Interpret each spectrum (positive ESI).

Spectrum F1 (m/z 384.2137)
strong (>30%): 384.214 [C18H30N3O6+ precursor]
medium (5-30%): 70.066 [C4H8N+] 84.082 [C5H10N+] 110.072 [C5H8N3+] 116.071 [C5H10NO2+] 156.077 [C6H10N3O2+] 338.208 [C17H28N3O4+ (CH2O2 lost)]
weak (<5%): 72.082 [C4H10N+] 74.061 [C3H8NO+] 84.045 [C4H6NO+] 85.029 [C4H5O2+] 86.061 [C4H8NO+] 86.097 [C5H12N+] 88.040 [C3H6NO2+] 95.061 [C5H7N2+] 102.056 [C4H8NO2+] 112.051 [C4H6N3O+] 112.087 [C5H10N3+] 114.067 [C4H8N3O+] 120.066 [C4H10NO3+] 122.072 [C6H8N3+] 128.071 [C6H10NO2+] 129.103 [C6H13N2O+] 130.050 [C5H8NO3+] 130.087 [C6H12NO2+] 147.113 [C6H15N2O2+] 175.120 189.124 [C8H17N2O3+] 190.062 [C9H8N3O2+] 213.124 [C10H17N2O3+] 257.113 [C11H17N2O5+] 293.187 [C16H25N2O3+ (C2H5NO3 lost)] 320.198 [C17H26N3O3+ (CH2O2 + H2O lost)] 339.155 [C16H23N2O6+ (C2H7N lost)] 340.226 [C17H30N3O4+ (CO2 lost)] 366.203 [C18H28N3O5+ (H2O lost)]
-> Ion C18H30N3O6+, likely [M+H]+ of C18H29N3O6; structure open. It comes off at 7.9 min.
Chance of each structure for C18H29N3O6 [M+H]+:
CCCNC(=O)C1OC1C(=O)NC(C(=O)N1CCCC1C(=O)O)C(C)CC: 0.19
something else: 0.81

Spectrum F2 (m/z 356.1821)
strong (>30%): 114.067 [C4H8N3O+] 320.161 [C16H22N3O4+ (2 H2O lost)] 356.182 [C16H26N3O6+ precursor]
medium (5-30%): 70.066 [C4H8N+] 72.082 [C4H10N+] 84.045 [C4H6NO+] 84.081 [C5H10N+] 86.097 [C5H12N+] 110.072 [C5H8N3+] 112.051 [C4H6N3O+] 116.071 118.087 [C5H12NO2+] 130.087 [C6H12NO2+] 156.077 [C6H10N3O2+] 165.091 [C10H13O2+] 221.081 [C12H13O4+] 292.166 [C15H22N3O3+ (CH2O2 + H2O lost)] 294.182 [C15H24N3O3+ (CH2O3 lost)] 310.177 [C15H24N3O4+ (CH2O2 lost)] 338.171 [C16H24N3O5+ (H2O lost)]
weak (<5%): 74.061 101.060 128.071 129.103 [C6H13N2O+] 130.050 133.102 147.113 161.096 [C11H13O+] 179.106 207.102 223.144 239.092 240.087 248.176 274.155 296.162 [C14H22N3O4+ (C2H4O2 lost)]
-> Ion formula C16H26N3O6+; adduct and structure open. It comes off at 8.0 min.

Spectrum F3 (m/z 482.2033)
strong (>30%): 124.040 [C6H6NO2+] 131.086 [C10H11+]
medium (5-30%): 70.066 [C4H8N+] 73.029 [C3H5O2+] 84.082 [C5H10N+] 116.071 [C5H10NO2+] 125.060 [C7H9O2+] 129.070 [C10H9+] 130.087 [C6H12NO2+] 145.101 [C11H13+] 173.096 191.107 [C12H15O2+]
weak (<5%): 67.055 69.034 72.082 [C4H10N+] 79.055 84.045 85.029 86.097 91.055 97.029 110.072 115.039 122.072 126.056 128.071 129.102 133.102 138.055 149.096 156.077 163.112 209.118 213.124 234.124 350.161
-> Ion formula C23H32NO10+; adduct and structure open. It comes off at 8.0 min.

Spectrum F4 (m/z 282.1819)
strong (>30%): 110.072 [C5H8N3+] 123.080 [C6H9N3+•] 124.087 [C6H10N3+]
medium (5-30%): 70.066 [C4H8N+] 82.066 [C5H8N+] 84.082 [C5H10N+] 114.092 [C6H12NO+] 116.071 [C5H10NO2+] 221.140 238.192 [C13H24N3O+ (CO2 lost)] 253.112 282.181 [C14H24N3O3+ precursor]
weak (<5%): 72.082 84.045 86.097 88.040 111.075 112.076 114.067 120.081 122.071 124.124 125.091 128.071 129.103 130.050 130.087 137.083 139.098 156.077 166.073 175.120 204.114 205.134 249.136 264.172
-> Best ion formula, uncertain: C14H24N3O3+. It comes off at 8.0 min.

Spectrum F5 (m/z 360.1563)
strong (>30%): 70.066 [C4H8N+] 171.092 [C11H11N2+] 215.082 [C12H11N2O2+]
medium (5-30%): 72.082 [C4H10N+] 84.045 [C4H6NO+] 84.081 [C5H10N+] 86.097 [C5H12N+] 110.072 [C5H8N3+] 116.071 [C5H10NO2+] 129.103 [C6H13N2O+] 130.066 [C9H8N+] 130.087 [C6H12NO2+] 145.076 [C9H9N2+] 154.066 [C11H8N+] 156.081 [C11H10N+] 169.076 [C11H9N2+] 170.061 [C11H8NO+] 197.071 [C12H9N2O+] 217.098 [C12H13N2O2+] 314.151 [C17H20N3O3+ (CH2O2 lost)] 314.184 316.167 [C17H22N3O3+ (CO2 lost)]
weak (<5%): 88.040 118.087 126.055 128.071 [C6H10NO2+] 130.050 144.081 147.113 188.071 199.087 213.124 [C10H17N2O3+] 216.089 270.161 286.156 [C16H20N3O2+ (C2H2O3 lost)] 360.157 [C18H22N3O5+ precursor]
-> Ion C18H22N3O5+, likely [M+H]+ of C18H21N3O5; structure open. It comes off at 8.1 min.
Chance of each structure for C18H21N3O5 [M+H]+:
CC(C)C(NC(=O)C1Cc2c([nH]c3ccccc23)C(C(=O)O)N1)C(=O)O (in silico): 0.10
something else: 0.90

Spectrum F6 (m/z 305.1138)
strong (>30%): 84.081 [C5H10N+] 200.107 [C13H14NO+] 217.134 [C13H17N2O+ (C2O4 lost)] 270.077 [C15H12NO4+ (H2O + NH3 lost)]
medium (5-30%): 70.066 [C4H8N+] 72.082 [C4H10N+] 84.045 [C4H6NO+] 86.097 [C5H12N+] 100.076 [C5H10NO+] 110.072 116.071 [C5H10NO2+] 129.103 130.087 [C6H12NO2+] 156.077 169.134 172.076 [C11H10NO+] 200.071 [C12H10NO2+] 226.087 [C14H12NO2+ (CH5NO3 lost)] 243.113 [C14H15N2O2+ (CH2O3 lost)] 261.124 [C14H17N2O3+ (CO2 lost)] 269.093 [C15H13N2O3+ (2 H2O lost)] 287.103 [C15H15N2O4+ (H2O lost)] 305.112 [C15H17N2O5+ precursor]
weak (<5%): 56.050 [C3H6N+] 114.067 120.081 [C8H10N+] 128.071 [C6H10NO2+] 130.050 [C5H8NO3+] 136.076 147.113 173.097 175.120 216.066 260.056 263.114 288.085
-> Best ion formula, uncertain: C15H17N2O5+. It comes off at 8.1 min.

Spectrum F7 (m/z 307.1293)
strong (>30%): 84.081 [C5H10N+] 130.087 [C6H12NO2+]
medium (5-30%): 70.066 [C4H8N+] 72.082 [C4H10N+] 86.097 [C5H12N+] 101.060 [C5H9O2+] 112.076 [C6H10NO+] 116.071 [C5H10NO2+] 118.087 [C5H12NO2+] 307.131 [C15H19N2O5+ precursor]
weak (<5%): 56.050 74.061 84.045 85.029 88.040 100.076 102.055 110.072 114.067 120.081 126.092 128.071 129.103 130.051 130.125 131.090 136.112 147.113 156.077 175.119 182.080 190.050 [C10H8NO3+] 289.118
-> Ion formula C15H19N2O5+; adduct and structure open. It comes off at 8.1 min.

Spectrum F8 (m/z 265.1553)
strong (>30%): 177.055 [C10H9O3+ (C4H12N2 lost)]
medium (5-30%): 70.066 72.082 [C4H10N+] 84.081 89.108 [C4H13N2+] 122.072 145.029 [C9H5O2+] 248.129 [C14H18NO3+ (NH3 lost)] 265.156 [C14H21N2O3+ precursor]
weak (<5%): 84.045 86.097 110.072 114.067 115.087 [C5H11N2O+] 116.071 120.081 128.071 129.103 130.050 130.087 144.048 156.077 175.119 176.994 178.059
-> C14H20N2O3, [M+H]+: Feruloylputrescine or an isomer (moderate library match). COc1cc(C=CC(=O)NCCCCN)ccc1O. Class: Cinnamic acids and derivatives. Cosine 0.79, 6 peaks. It comes off at 8.2 min.

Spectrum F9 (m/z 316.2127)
strong (>30%): 102.092 [C5H12NO+] 316.212 [C16H30NO5+ precursor]
medium (5-30%): 70.066 [C4H8N+] 84.081 [C5H10N+] 86.097 [C5H12N+] 116.071 [C5H10NO2+] 123.117 [C9H15+]
weak (<5%): 60.045 62.061 [C2H8NO+] 72.082 [C4H10N+] 74.061 81.071 84.045 85.029 88.040 102.056 102.064 110.072 114.066 115.039 120.081 128.071 128.107 129.103 130.087 133.050 137.060 147.113 156.077 173.129 175.119 184.170 197.108 201.124 299.103
-> Ion C16H30NO5+, likely [M+H]+ of C16H29NO5; structure open. Class: Fatty Acyls. It comes off at 8.3 min.
Chance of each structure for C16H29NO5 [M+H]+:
COC(=O)CCC(=O)OCCN1C(C)(C)CC(O)CC1(C)C: 0.10
CC1(C)CC(OC(=O)CCCC(=O)O)CC(C)(C)N1CCO (in silico): 0.04
COC(=O)CCC(=O)OC1CC(C)(C)N(CCO)C(C)(C)C1 (in silico): 0.04
something else: 0.82

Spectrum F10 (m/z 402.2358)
strong (>30%): 402.236 [C17H32N5O6+ precursor]
medium (5-30%): 70.066 [C4H8N+] 72.082 [C4H10N+] 84.045 [C4H6NO+] 84.082 [C5H10N+] 86.097 [C5H12N+] 100.076 [C5H10NO+] 116.071 [C5H10NO2+] 129.103 [C6H13N2O+] 142.098 [C6H12N3O+] 148.061 [C5H10NO4+] 167.155 [C10H19N2+] 168.139 [C10H18NO+] 210.161 [C11H20N3O+] 227.187 [C11H23N4O+] 238.155 [C12H20N3O2+] 255.182 [C12H23N4O2+] 273.193 [C12H25N4O3+] 343.187 [C16H27N2O6+ (CH5N3 lost)]
weak (<5%): 74.061 [C3H8NO+] 85.029 [C4H5O2+] 88.040 [C3H6NO2+] 99.092 [C5H11N2+] 102.055 [C4H8NO2+] 110.072 [C5H8N3+] 114.067 [C4H8N3O+] 122.072 [C6H8N3+] 123.056 [C6H7N2O+] 128.071 [C6H10NO2+] 130.050 [C5H8NO3+] 130.087 [C6H12NO2+] 136.076 [C8H10NO+] 147.113 [C6H15N2O2+] 156.077 [C6H10N3O2+] 202.108 [C9H16NO4+] 384.223
-> Ion C17H32N5O6+, likely [M+H]+ of C17H31N5O6; structure open. It comes off at 8.3 min.

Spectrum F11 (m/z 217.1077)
strong (>30%): 111.045 [C6H7O2+] 111.117 [C8H15+] 155.071 [C8H11O3+ (C2H6O2 lost)] 173.081 [C8H13O4+ (C2H4O lost)] 217.107 [C10H17O5+ precursor]
medium (5-30%): 69.071 [C5H9+] 70.066 72.082 83.050 [C5H7O+] 84.081 89.060 [C4H9O2+] 101.060 [C5H9O2+] 129.055 [C6H9O3+ (C4H8O2 lost)] 199.097 [C10H15O4+ (H2O lost)]
weak (<5%): 55.055 [C4H7+] 56.050 57.071 71.050 71.086 [C5H11+] 73.066 83.086 84.045 85.066 85.102 97.065 110.072 111.082 116.071 129.070 129.103 129.128 130.087 137.046 173.039 175.120 198.150
-> The ion is best explained as C10H17O5+. It comes off at 8.3 min.

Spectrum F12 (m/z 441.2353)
strong (>30%): 70.066 [C4H8N+] 84.082 [C5H10N+] 86.097 [C5H12N+] 116.071 [C5H10NO2+] 213.087 [C9H13N2O4+] 250.156 [C13H20N3O2+] 328.151 [C14H22N3O6+] 441.236 [C20H33N4O7+ precursor]
medium (5-30%): 72.082 [C4H10N+] 74.061 [C3H8NO+] 84.045 [C4H6NO+] 86.061 [C4H8NO+] 98.061 [C5H8NO+] 102.055 [C4H8NO2+] 110.072 [C5H8N3+] 114.067 [C4H8N3O+] 120.081 [C8H10N+] 126.055 [C6H8NO2+] 129.103 [C6H13N2O+] 130.087 [C6H12NO2+] 132.066 [C5H10NO3+] 138.092 [C8H12NO+] 147.113 [C6H15N2O2+] 156.077 [C6H10N3O2+] 164.094 166.086 [C9H12NO2+] 183.150 [C10H19N2O+] 185.092 [C8H13N2O3+] 211.145 [C11H19N2O2+] 213.120 [C5H17N4O5+] 231.098 [C9H15N2O5+] 233.131 294.183 [C15H24N3O3+] 309.094 326.172 [C15H24N3O5+] 423.234
-> Ion C20H33N4O7+, likely [M+H]+ of C20H32N4O7; structure open. It comes off at 8.3 min.

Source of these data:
Sample origin: Mus musculus
Mass spectrometer: Q-Exactive
Study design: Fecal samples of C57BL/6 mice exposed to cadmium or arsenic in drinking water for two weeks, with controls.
Material: feces
Method: nanoLC Q-Exactive positive DDA
Time: 2 weeks exposure
Strain: C57BL/6
Medium: drinking water
Project: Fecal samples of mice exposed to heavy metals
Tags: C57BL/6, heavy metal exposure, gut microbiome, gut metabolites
